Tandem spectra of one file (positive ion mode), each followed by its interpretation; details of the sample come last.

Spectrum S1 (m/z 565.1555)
547.144:17
529.134:30 "C26H25O12+ (2 H2O lost)"
511.124:59 "C26H23O11+ (3 H2O lost)"
499.124:24 "C25H23O11+ (CH6O3 lost)"
493.113:28 "C26H21O10+ (H8O4 lost)"
481.113:44 "C25H21O10+ (CH8O4 lost)"
475.103:16 "C26H19O9+ (H10O5 lost)"
469.112:17
463.102:18 "C25H19O9+ (CH10O5 lost)"
457.111:19
451.102:18 "C24H19O9+ (C2H10O5 lost)"
445.101:18
433.091:32 "C24H17O8+ (C2H12O6 lost)"
427.102:93 "C22H19O9+ (C4H10O5 lost)"
421.091:15 "C23H17O8+ (C3H12O6 lost)"
411.092:15
409.092:100
403.080:14
397.091:31 "C21H17O8+ (C5H12O6 lost)"
393.082:25
391.081:59
379.081:84
349.069:31
337.070:29 "C19H13O6+"
325.070:44 "C18H13O6+"
307.059:17
295.060:21 "C17H11O5+"
121.029:31
-> Neutral formula C26H28O14 ([M+H]+); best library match Isoschaftoside, SMILES O=c1cc(-c2ccc(O)cc2)oc2c(C3OC(CO)C(O)C(O)C3O)c(O)c(C3OCC(O)C(O)C3O)c(O)c12. The spectrum does not separate it from Schaftoside (O=c1cc(-c2ccc(O)cc2)oc2c(C3OCC(O)C(O)C3O)c(O)c(C3OC(CO)C(O)C(O)C3O)c(O)c12). Class: Phenylpropanoids and polyketides / Flavonoids. tR 3.7 min.

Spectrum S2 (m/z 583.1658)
511.123:19 "C26H23O11+ (H8O4 lost)"
481.113:26 "C25H21O10+ (CH10O5 lost)"
445.114:17 "C22H21O10+ (C4H10O5 lost)"
433.091:18 "C24H17O8+ (C2H14O7 lost)"
427.103:27
411.092:33 "C18H19O11+ (C8H12O4 lost)"
409.091:26
393.081:65 "C18H17O10+ (C8H14O5 lost)"
391.080:14
379.081:38
375.071:37 "C18H15O9+"
363.071:42 "C17H15O9+"
357.060:14
345.060:32 "C17H13O8+"
333.060:26 "C16H13O8+"
315.050:33 "C16H11O7+"
313.070:16 "C17H13O6+"
309.060:35 "C14H13O8+"
301.071:17 "C16H13O6+"
291.050:33 "C14H11O7+"
285.039:17 "C15H9O6+"
279.050:14 "C13H11O7+"
273.039:14 "C14H9O6+"
271.060:17 "C15H11O5+"
261.039:27 "C13H9O6+"
247.060:21 "C13H11O5+"
163.039:44 "C9H7O3+"
121.029:100 "C7H5O2+"
-> Likely formula C26H30O15 ([M+H]+, ion C26H31O15+). Estimated probability 0.99. tR 3.7 min.
Ranked candidates for C26H30O15 [M+H]+: O=C(CC(=O)c1c(O)c(C2OCC(O)C(O)C2O)c(O)c(C2OC(CO)C(O)C(O)C2O)c1O)c1ccc(O)cc1 0.13; something else 0.87

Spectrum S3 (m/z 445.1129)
445.115:29 "C22H21O10+ precursor"
427.101:26
409.091:50
391.080:34
379.082:30 "C21H15O7+ (CH6O3 lost)"
367.080:7
363.088:7 "C21H15O6+ (CH6O4 lost)"
361.071:9 "C21H13O6+ (CH8O4 lost)"
355.080:19
349.071:19 "C20H13O6+ (C2H8O4 lost)"
337.072:33
335.091:8
325.070:28 "C18H13O6+ (C4H8O4 lost)"
309.060:80 "C14H13O8+ (C8H8O2 lost)"
307.060:10 "C18H11O5+ (C4H10O5 lost)"
295.060:38 "C17H11O5+ (C5H10O5 lost)"
291.050:63 "C14H11O7+ (C8H10O3 lost)"
289.070:8 "C15H13O6+ (C7H8O4 lost)"
273.039:9 "C14H9O6+ (C8H12O4 lost)"
261.039:43 "C13H9O6+ (C9H12O4 lost)"
247.060:28 "C13H11O5+ (C9H10O5 lost)"
229.049:7 "C13H9O4+"
217.049:12 "C12H9O4+"
207.029:13 "C10H7O5+"
205.049:7 "C11H9O4+"
195.030:10 "C9H7O5+"
163.039:40 "C9H7O3+"
121.029:100 "C7H5O2+"
-> Ion formula C22H21O10+; adduct and structure open. Estimated probability 0.98. tR 3.7 min.

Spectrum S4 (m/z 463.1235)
445.111:3
427.100:8
409.092:16 "C22H17O8+ (3 H2O lost)"
391.081:3
379.082:10 "C21H15O7+ (CH8O4 lost)"
355.081:8 "C19H15O7+ (C3H8O4 lost)"
325.070:4 "C18H13O6+ (C4H10O5 lost)"
309.060:38 "C14H13O8+ (C8H10O3 lost)"
301.105:5
301.070:100 "C16H13O6+ (C6H10O5 lost)"
291.050:52 "C14H11O7+ (C8H12O4 lost)"
289.071:5 "C15H13O6+ (C7H10O5 lost)"
273.039:9 "C14H9O6+ (C8H14O5 lost)"
261.039:29 "C13H9O6+"
247.060:16 "C13H11O5+"
237.039:6
235.060:8 "C12H11O5+"
229.050:5 "C13H9O4+"
225.039:3
219.028:6
217.050:5 "C12H9O4+"
207.029:8 "C10H7O5+"
205.048:3
195.030:4 "C9H7O5+"
193.049:5 "C10H9O4+"
181.050:8 "C9H9O4+"
163.039:19 "C9H7O3+"
121.029:71 "C7H5O2+"
-> Ion formula C22H23O11+; adduct and structure open. Estimated probability 0.99. tR 3.7 min.

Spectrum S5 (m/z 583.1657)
529.136:14 "C26H25O12+ (3 H2O lost)"
511.123:18 "C26H23O11+ (H8O4 lost)"
481.113:24 "C25H21O10+ (CH10O5 lost)"
463.104:16 "C25H19O9+ (CH12O6 lost)"
445.111:20
433.090:18
427.101:26
411.092:42 "C18H19O11+ (C8H12O4 lost)"
409.091:28
397.092:14
393.081:58 "C18H17O10+ (C8H14O5 lost)"
379.081:40
375.071:34 "C18H15O9+"
363.071:38 "C17H15O9+"
357.059:16
349.072:15
345.060:28 "C17H13O8+"
333.060:25 "C16H13O8+"
315.050:30 "C16H11O7+"
313.070:17
309.061:32 "C14H13O8+"
291.049:28
285.039:20 "C15H9O6+"
271.060:15 "C15H11O5+"
261.039:25 "C13H9O6+"
247.060:20 "C13H11O5+"
163.039:36 "C9H7O3+"
121.029:100 "C7H5O2+"
-> Likely formula C26H30O15 ([M+H]+, ion C26H31O15+). Estimated probability 0.99. tR 3.7 min.
Ranked candidates for C26H30O15 [M+H]+: O=C(CC(=O)c1c(O)c(C2OCC(O)C(O)C2O)c(O)c(C2OC(CO)C(O)C(O)C2O)c1O)c1ccc(O)cc1 0.13; something else 0.87

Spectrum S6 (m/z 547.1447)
547.144:33 "C26H27O13+ precursor"
529.135:33 "C26H25O12+ (H2O lost)"
511.125:41 "C26H23O11+ (2 H2O lost)"
493.112:27 "C26H21O10+ (3 H2O lost)"
481.112:45 "C25H21O10+ (CH6O3 lost)"
469.110:25
463.103:30 "C25H19O9+ (CH8O4 lost)"
451.103:28 "C24H19O9+ (C2H8O4 lost)"
433.092:44 "C24H17O8+ (C2H10O5 lost)"
427.103:38 "C22H19O9+ (C4H8O4 lost)"
411.092:60 "C18H19O11+ (C8H8O2 lost)"
409.092:45 "C22H17O8+ (C4H10O5 lost)"
397.092:27 "C21H17O8+ (C5H10O5 lost)"
393.082:75 "C18H17O10+ (C8H10O3 lost)"
391.081:34
379.081:79 "C21H15O7+ (C5H12O6 lost)"
375.071:44 "C18H15O9+ (C8H12O4 lost)"
363.071:60 "C17H15O9+ (C9H12O4 lost)"
349.068:30
345.060:40 "C17H13O8+"
333.061:63 "C16H13O8+"
325.070:23 "C18H13O6+"
315.050:41 "C16H11O7+"
301.070:21 "C16H13O6+"
285.040:44 "C15H9O6+"
271.060:23 "C15H11O5+"
163.039:37 "C9H7O3+"
121.029:100 "C7H5O2+"
-> Ion formula C26H27O13+; adduct and structure open. Estimated probability 1.00. tR 3.7 min.

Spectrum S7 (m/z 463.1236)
427.101:4
409.092:11 "C22H17O8+ (3 H2O lost)"
379.081:6 "C21H15O7+ (CH8O4 lost)"
349.188:3
337.068:4
336.855:4
325.070:6 "C18H13O6+ (C4H10O5 lost)"
309.060:22 "C14H13O8+ (C8H10O3 lost)"
301.070:100 "C16H13O6+ (C6H10O5 lost)"
291.050:33 "C14H11O7+ (C8H12O4 lost)"
273.040:7 "C14H9O6+ (C8H14O5 lost)"
261.040:15 "C13H9O6+"
247.060:11 "C13H11O5+"
237.038:6
235.059:4
229.050:4 "C13H9O4+"
225.037:3
217.049:5 "C12H9O4+"
207.029:5 "C10H7O5+"
195.029:5 "C9H7O5+"
193.049:3
180.804:3
163.039:17 "C9H7O3+"
147.974:3
121.029:52 "C7H5O2+"
82.912:3
66.956:2
-> Ion formula C22H23O11+; adduct and structure open. Estimated probability 0.99. tR 3.7 min.

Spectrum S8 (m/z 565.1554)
529.134:28 "C26H25O12+ (2 H2O lost)"
511.123:51 "C26H23O11+ (3 H2O lost)"
499.124:18 "C25H23O11+ (CH6O3 lost)"
493.112:25 "C26H21O10+ (H8O4 lost)"
481.113:46 "C25H21O10+ (CH8O4 lost)"
463.100:20
457.113:26
433.091:27 "C24H17O8+ (C2H12O6 lost)"
427.103:82 "C22H19O9+ (C4H10O5 lost)"
421.091:17 "C23H17O8+ (C3H12O6 lost)"
411.092:23
409.092:100
403.157:18
397.091:19 "C21H17O8+ (C5H12O6 lost)"
393.081:36
391.081:58
379.081:76
375.071:17
363.071:22
355.081:16 "C19H15O7+"
349.069:27
337.070:32 "C19H13O6+"
333.059:16
325.071:39 "C18H13O6+"
307.059:19
295.059:18
163.039:18
121.029:41
-> C26H28O14, [M+H]+: Isoschaftoside or an isomer (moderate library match). O=c1cc(-c2ccc(O)cc2)oc2c(C3OC(CO)C(O)C(O)C3O)c(O)c(C3OCC(O)C(O)C3O)c(O)c12 The isomer Schaftoside (O=c1cc(-c2ccc(O)cc2)oc2c(C3OCC(O)C(O)C3O)c(O)c(C3OC(CO)C(O)C(O)C3O)c(O)c12) fits about as well. Compound class: Phenylpropanoids and polyketides > Flavonoids. tR 3.7 min.

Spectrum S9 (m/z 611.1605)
611.160:6 "C27H31O16+ precursor"
593.151:8 "C27H29O15+ (H2O lost)"
575.143:4
545.130:9 "C26H25O13+ (CH6O3 lost)"
515.118:8 "C25H23O12+ (C2H8O4 lost)"
491.119:12 "C23H23O12+ (C4H8O4 lost)"
461.107:11 "C22H21O11+ (C5H10O5 lost)"
449.108:45 "C21H21O11+ (C6H10O5 lost)"
440.438:2
431.097:61 "C21H19O10+ (C6H12O6 lost)"
431.038:3
413.086:55 "C21H17O9+ (C6H14O7 lost)"
395.076:42
383.076:50 "C20H15O8+"
377.065:11
367.082:6 "C20H15O7+"
365.066:7
353.066:68 "C19H13O7+"
339.087:5 "C19H15O6+"
329.065:100 "C17H13O7+"
325.070:3
311.812:2
311.055:7 "C17H11O6+"
299.055:77 "C16H11O6+"
287.054:4
196.239:2
152.186:2
85.029:3
-> Ion formula C27H31O16+; adduct and structure open. Class: Flavonoids. Estimated probability 1.00. tR 3.8 min.

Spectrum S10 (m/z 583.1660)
511.124:18 "C26H23O11+ (H8O4 lost)"
481.112:25
463.102:18 "C25H19O9+ (CH12O6 lost)"
457.112:13 "C23H21O10+ (C3H10O5 lost)"
445.109:14
433.092:19 "C24H17O8+ (C2H14O7 lost)"
427.104:26
411.091:39
409.091:30
397.091:13
393.081:59 "C18H17O10+ (C8H14O5 lost)"
379.081:31
375.071:32 "C18H15O9+"
363.071:41 "C17H15O9+"
349.066:14
345.060:27 "C17H13O8+"
333.060:22 "C16H13O8+"
315.049:30 "C16H11O7+"
313.070:15 "C17H13O6+"
309.061:30 "C14H13O8+"
301.070:17 "C16H13O6+"
291.050:33 "C14H11O7+"
285.039:16 "C15H9O6+"
271.061:15 "C15H11O5+"
261.039:23 "C13H9O6+"
247.060:19 "C13H11O5+"
163.039:42 "C9H7O3+"
121.029:100 "C7H5O2+"
-> Likely formula C26H30O15 ([M+H]+, ion C26H31O15+). Estimated probability 0.99. tR 3.8 min.
Ranked candidates for C26H30O15 [M+H]+: O=C(CC(=O)c1c(O)c(C2OCC(O)C(O)C2O)c(O)c(C2OC(CO)C(O)C(O)C2O)c1O)c1ccc(O)cc1 0.13; something else 0.87

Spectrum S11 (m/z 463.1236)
409.091:7 "C22H17O8+ (3 H2O lost)"
379.080:6 "C21H15O7+ (CH8O4 lost)"
371.705:3
337.070:4
336.864:5
333.059:4
327.072:3
325.073:5
309.061:25 "C14H13O8+ (C8H10O3 lost)"
301.104:5
301.070:100 "C16H13O6+ (C6H10O5 lost)"
291.049:32 "C14H11O7+ (C8H12O4 lost)"
273.037:7
261.038:16
253.724:3
247.060:8 "C13H11O5+"
237.040:4
235.059:3
217.049:6 "C12H9O4+"
181.050:6 "C9H9O4+"
175.165:3
163.039:10 "C9H7O3+"
121.029:41 "C7H5O2+"
117.949:3
-> Ion formula C22H23O11+; adduct and structure open. Estimated probability 0.99. tR 3.8 min.

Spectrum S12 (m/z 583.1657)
511.122:17
481.112:27
463.103:15 "C25H19O9+ (CH12O6 lost)"
457.113:13 "C23H21O10+ (C3H10O5 lost)"
445.112:17 "C22H21O10+ (C4H10O5 lost)"
433.092:19 "C24H17O8+ (C2H14O7 lost)"
427.102:26
411.092:40 "C18H19O11+ (C8H12O4 lost)"
409.091:28
393.081:59 "C18H17O10+ (C8H14O5 lost)"
391.079:16
379.082:32
375.071:32 "C18H15O9+"
363.071:36 "C17H15O9+"
357.061:18 "C18H13O8+"
345.061:27 "C17H13O8+"
333.061:22 "C16H13O8+"
315.050:25 "C16H11O7+"
313.069:15
309.061:34 "C14H13O8+"
301.070:13 "C16H13O6+"
291.049:30 "C14H11O7+"
285.039:15 "C15H9O6+"
271.060:17 "C15H11O5+"
261.039:23 "C13H9O6+"
247.060:17 "C13H11O5+"
163.039:40 "C9H7O3+"
121.029:100 "C7H5O2+"
-> Likely formula C26H30O15 ([M+H]+, ion C26H31O15+). Estimated probability 0.99. tR 3.8 min.
Ranked candidates for C26H30O15 [M+H]+: O=C(CC(=O)c1c(O)c(C2OCC(O)C(O)C2O)c(O)c(C2OC(CO)C(O)C(O)C2O)c1O)c1ccc(O)cc1 0.13; something else 0.87

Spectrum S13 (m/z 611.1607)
593.152:2
491.116:3
449.108:13 "C21H21O11+ (C6H10O5 lost)"
431.098:61 "C21H19O10+ (C6H12O6 lost)"
413.087:53 "C21H17O9+ (C6H14O7 lost)"
395.076:46
383.076:67 "C20H15O8+"
377.065:11
367.081:5 "C20H15O7+"
365.065:8
353.065:81 "C19H13O7+"
339.087:7 "C19H15O6+"
329.065:100 "C17H13O7+"
325.070:2
311.055:4
299.089:4
299.055:73 "C16H11O6+"
287.054:6
195.189:2
152.876:2
90.966:2
63.015:2
-> Ion formula C27H31O16+; adduct and structure open. Class: Flavonoids. Estimated probability 1.00. tR 3.8 min.

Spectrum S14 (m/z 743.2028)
636.806:4
563.138:18 "C26H27O14+ (C6H12O6 lost)"
547.613:4
545.127:9
527.117:35
509.107:8
497.104:19
473.107:10
461.099:13 "C11H25O19+"
449.082:8
443.097:100 "C22H19O10+"
425.087:62 "C22H17O9+"
407.076:28 "C22H15O8+"
395.075:33
371.076:8 "C19H15O8+"
365.066:6 "C20H13O7+"
353.066:7 "C19H13O7+"
341.066:23 "C18H13O7+"
311.057:4
167.998:4
159.089:4
103.039:9 "C4H7O3+"
85.029:10 "C4H5O2+"
69.916:3
-> Ion formula C32H39O20+; adduct and structure open. Class: Flavonoids. Estimated probability 1.00. tR 3.8 min.

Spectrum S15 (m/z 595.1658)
577.155:8
559.146:21 "C27H27O13+ (2 H2O lost)"
541.131:32
523.122:35
511.125:20 "C26H23O11+ (CH8O4 lost)"
505.113:10 "C27H21O10+ (H10O5 lost)"
499.123:17 "C25H23O11+ (C2H8O4 lost)"
481.112:28 "C25H21O10+ (C2H10O5 lost)"
475.125:23
463.100:15
457.113:100 "C23H21O10+ (C4H10O5 lost)"
445.098:13 "C18H21O13+ (C9H10O2 lost)"
439.102:55
427.103:62 "C22H19O9+ (C5H12O6 lost)"
421.092:38
409.091:70
403.080:30
391.080:32
379.081:79
361.068:14
355.081:36 "C19H15O7+"
349.071:27
337.071:47 "C19H13O6+"
325.070:64 "C18H13O6+"
313.071:8 "C17H13O6+"
307.060:25 "C18H11O5+"
295.060:20 "C17H11O5+"
271.060:15
-> [M+H]+ of Vicenin 2 (C27H30O15); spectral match. O=c1cc(-c2ccc(O)cc2)oc2c(C3OC(CO)C(O)C(O)C3O)c(O)c(C3OC(CO)C(O)C(O)C3O)c(O)c12 No standard was run, so an isomer is possible. Belongs to Phenylpropanoids and polyketides > Flavonoids. tR 3.8 min.

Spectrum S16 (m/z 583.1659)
511.123:16 "C26H23O11+ (H8O4 lost)"
481.114:24 "C25H21O10+ (CH10O5 lost)"
463.101:16
445.114:16 "C22H21O10+ (C4H10O5 lost)"
433.091:18 "C24H17O8+ (C2H14O7 lost)"
427.102:24
411.091:45 "C18H19O11+ (C8H12O4 lost)"
409.091:24
393.081:59 "C18H17O10+ (C8H14O5 lost)"
391.081:15
379.080:39
375.070:33 "C18H15O9+"
363.070:42 "C17H15O9+"
357.060:15
345.060:33 "C17H13O8+"
333.060:26 "C16H13O8+"
327.047:14
315.049:30 "C16H11O7+"
313.070:16 "C17H13O6+"
309.060:37 "C14H13O8+"
301.070:15
291.050:32 "C14H11O7+"
271.060:16 "C15H11O5+"
261.040:19 "C13H9O6+"
247.061:20 "C13H11O5+"
217.049:15 "C12H9O4+"
163.039:43 "C9H7O3+"
121.028:100 "C7H5O2+"
-> Likely formula C26H30O15 ([M+H]+, ion C26H31O15+). Estimated probability 0.99. tR 3.8 min.
Ranked candidates for C26H30O15 [M+H]+: O=C(CC(=O)c1c(O)c(C2OCC(O)C(O)C2O)c(O)c(C2OC(CO)C(O)C(O)C2O)c1O)c1ccc(O)cc1 0.13; something else 0.87

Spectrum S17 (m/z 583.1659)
529.132:17
511.122:26
481.112:25 "C25H21O10+ (CH10O5 lost)"
463.104:20 "C25H19O9+ (CH12O6 lost)"
457.111:17
445.110:23
433.092:21 "C24H17O8+ (C2H14O7 lost)"
427.101:29
415.096:18
411.092:38 "C18H19O11+ (C8H12O4 lost)"
409.091:33
397.089:22
393.081:64 "C18H17O10+ (C8H14O5 lost)"
391.081:16
379.081:42
375.071:40 "C18H15O9+"
363.070:43 "C17H15O9+"
357.060:19
345.060:37 "C17H13O8+"
333.061:28 "C16H13O8+"
315.050:28 "C16H11O7+"
309.061:34 "C14H13O8+"
301.071:18 "C16H13O6+"
291.050:35 "C14H11O7+"
285.039:19 "C15H9O6+"
261.040:24 "C13H9O6+"
163.039:38 "C9H7O3+"
121.029:100 "C7H5O2+"
-> Likely formula C26H30O15 ([M+H]+, ion C26H31O15+). Estimated probability 0.99. tR 3.8 min.
Ranked candidates for C26H30O15 [M+H]+: O=C(CC(=O)c1c(O)c(C2OCC(O)C(O)C2O)c(O)c(C2OC(CO)C(O)C(O)C2O)c1O)c1ccc(O)cc1 0.13; something else 0.87

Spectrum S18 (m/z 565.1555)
529.135:22 "C26H25O12+ (2 H2O lost)"
511.124:57 "C26H23O11+ (3 H2O lost)"
493.112:21 "C26H21O10+ (H8O4 lost)"
481.113:42 "C25H21O10+ (CH8O4 lost)"
475.103:17 "C26H19O9+ (H10O5 lost)"
463.103:17 "C25H19O9+ (CH10O5 lost)"
457.111:21
433.090:28
427.102:84 "C22H19O9+ (C4H10O5 lost)"
411.092:28
409.092:100
397.091:26 "C21H17O8+ (C5H12O6 lost)"
393.081:38
391.081:69
379.081:80
375.072:22
363.071:28
361.069:17
349.069:36
345.061:17
337.070:30
333.060:22
325.071:43 "C18H13O6+"
315.050:23
307.059:18
295.060:24 "C17H11O5+"
163.039:22
121.029:49
-> [M+H]+ of C26H28O14. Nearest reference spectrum Isoschaftoside, O=c1cc(-c2ccc(O)cc2)oc2c(C3OC(CO)C(O)C(O)C3O)c(O)c(C3OCC(O)C(O)C3O)c(O)c12; the fit is partial, so an isomer is as likely. Could also be Schaftoside (O=c1cc(-c2ccc(O)cc2)oc2c(C3OCC(O)C(O)C3O)c(O)c(C3OC(CO)C(O)C(O)C3O)c(O)c12). Belongs to Phenylpropanoids and polyketides > Flavonoids. tR 3.8 min.

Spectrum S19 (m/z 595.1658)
577.154:11
559.145:21 "C27H27O13+ (2 H2O lost)"
541.135:31 "C27H25O12+ (3 H2O lost)"
529.132:8
523.124:30 "C27H23O11+ (H8O4 lost)"
511.122:24 "C26H23O11+ (CH8O4 lost)"
505.113:12 "C27H21O10+ (H10O5 lost)"
499.123:17 "C25H23O11+ (C2H8O4 lost)"
481.112:36 "C25H21O10+ (C2H10O5 lost)"
475.122:19
463.100:14
457.113:100 "C23H21O10+ (C4H10O5 lost)"
445.102:10
439.102:52
427.102:58 "C22H19O9+ (C5H12O6 lost)"
421.091:44
409.091:65
403.081:34
391.081:36
379.081:78
361.070:13
355.081:41 "C19H15O7+"
349.072:22
337.070:43 "C19H13O6+"
325.070:66 "C18H13O6+"
307.061:21 "C18H11O5+"
295.060:20 "C17H11O5+"
121.029:10
-> [M+H]+, C27H30O15, O=c1cc(-c2ccc(O)cc2)oc2c(C3OC(CO)C(O)C(O)C3O)c(O)c(C3OC(CO)C(O)C(O)C3O)c(O)c12, Vicenin 2 [level 2]. (Flavonoids). tR 3.8 min.

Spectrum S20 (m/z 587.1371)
587.137:91 "C26H28NaO14+ precursor"
569.126:100 "C26H26NaO13+ (H2O lost)"
551.116:39
533.107:14
527.113:10
515.096:3
509.346:2
509.105:18 "C24H22NaO11+ (C2H6O3 lost)"
497.105:22 "C23H22NaO11+ (C3H6O3 lost)"
491.096:5
479.095:15 "C23H20NaO10+ (C3H8O4 lost)"
467.095:18 "C22H20NaO10+ (C4H8O4 lost)"
461.388:2
461.085:3
449.086:13
437.084:7 "C21H18NaO9+ (C5H10O5 lost)"
431.073:4
401.064:3
377.062:3 "C19H14NaO7+"
317.009:2
257.972:2
225.181:2
203.147:2
194.952:2
53.962:2
-> C26H28O14, [M+Na]+: Schaftoside or an isomer (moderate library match). OC1C(O)COC(c2c(O)c(C3OC(CO)C(O)C(O)C3O)c(O)c3c(=O)cc(-c4ccc(O)cc4)oc23)C1O Ambiguous: Isoschaftoside (O=c1cc(-c2ccc(O)cc2)oc2c(C3OC(CO)C(O)C(O)C3O)c(O)c(C3OCC(O)C(O)C3O)c(O)c12) fits too. Class: Phenylpropanoids and polyketides / Flavonoids. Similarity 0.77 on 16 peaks. tR 3.9 min.

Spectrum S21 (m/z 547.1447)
547.145:11 "C26H27O13+ precursor"
529.130:26
511.125:56 "C26H23O11+ (2 H2O lost)"
499.123:26 "C25H23O11+ (CH4O2 lost)"
493.113:29 "C26H21O10+ (3 H2O lost)"
481.113:61 "C25H21O10+ (CH6O3 lost)"
475.100:15
469.113:20 "C24H21O10+ (C2H6O3 lost)"
463.102:24 "C25H19O9+ (CH8O4 lost)"
457.103:14
451.102:21 "C24H19O9+ (C2H8O4 lost)"
445.091:17 "C25H17O8+ (CH10O5 lost)"
439.102:9 "C23H19O9+ (C3H8O4 lost)"
433.091:36 "C24H17O8+ (C2H10O5 lost)"
427.102:100 "C22H19O9+ (C4H8O4 lost)"
421.091:16
415.087:7 "C17H19O12+ (C9H8O lost)"
409.092:93 "C22H17O8+ (C4H10O5 lost)"
403.081:19 "C23H15O7+ (C3H12O6 lost)"
397.092:36 "C21H17O8+ (C5H10O5 lost)"
391.080:54
379.081:80 "C21H15O7+ (C5H12O6 lost)"
361.070:16
349.071:31 "C20H13O6+ (C6H14O7 lost)"
325.070:26 "C18H13O6+"
307.060:13 "C18H11O5+"
295.060:21 "C17H11O5+"
121.028:8 "C7H5O2+"
-> Ion formula C26H27O13+; adduct and structure open. Class: Flavonoids. Estimated probability 1.00. tR 3.9 min.

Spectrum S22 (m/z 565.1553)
547.146:8
529.133:18 "C26H25O12+ (2 H2O lost)"
511.124:46 "C26H23O11+ (3 H2O lost)"
499.123:14 "C25H23O11+ (CH6O3 lost)"
493.112:18 "C26H21O10+ (H8O4 lost)"
481.113:26 "C25H21O10+ (CH8O4 lost)"
475.104:12 "C26H19O9+ (H10O5 lost)"
463.102:10 "C25H19O9+ (CH10O5 lost)"
457.111:11
445.092:9 "C25H17O8+ (CH12O6 lost)"
439.103:6 "C23H19O9+ (C3H10O5 lost)"
433.091:17 "C24H17O8+ (C2H12O6 lost)"
427.102:76 "C22H19O9+ (C4H10O5 lost)"
421.090:7
409.092:100
403.081:6 "C23H15O7+ (C3H14O7 lost)"
397.092:5
391.081:61
379.081:60
373.071:5
363.086:5
361.070:12
355.081:14 "C19H15O7+"
349.071:23
337.070:22 "C19H13O6+"
325.070:34 "C18H13O6+"
307.060:12 "C18H11O5+"
295.060:13 "C17H11O5+"
-> Level 2: Isoschaftoside | C26H28O14 | [M+H]+ | O=c1cc(-c2ccc(O)cc2)oc2c(C3OC(CO)C(O)C(O)C3O)c(O)c(C3OCC(O)C(O)C3O)c(O)c12 Alternative with the same formula: Schaftoside (O=c1cc(-c2ccc(O)cc2)oc2c(C3OCC(O)C(O)C3O)c(O)c(C3OC(CO)C(O)C(O)C3O)c(O)c12). Compound class: Phenylpropanoids and polyketides / Flavonoids. tR 4.0 min.

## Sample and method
Species: Jatropha podagrica
Acquired on: Orbitrap Fusion
Study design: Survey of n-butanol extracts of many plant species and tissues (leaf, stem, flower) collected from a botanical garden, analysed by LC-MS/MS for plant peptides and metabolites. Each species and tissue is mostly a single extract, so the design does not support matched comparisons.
Material: leaf
Setting: botanical garden, adult live plants
Title: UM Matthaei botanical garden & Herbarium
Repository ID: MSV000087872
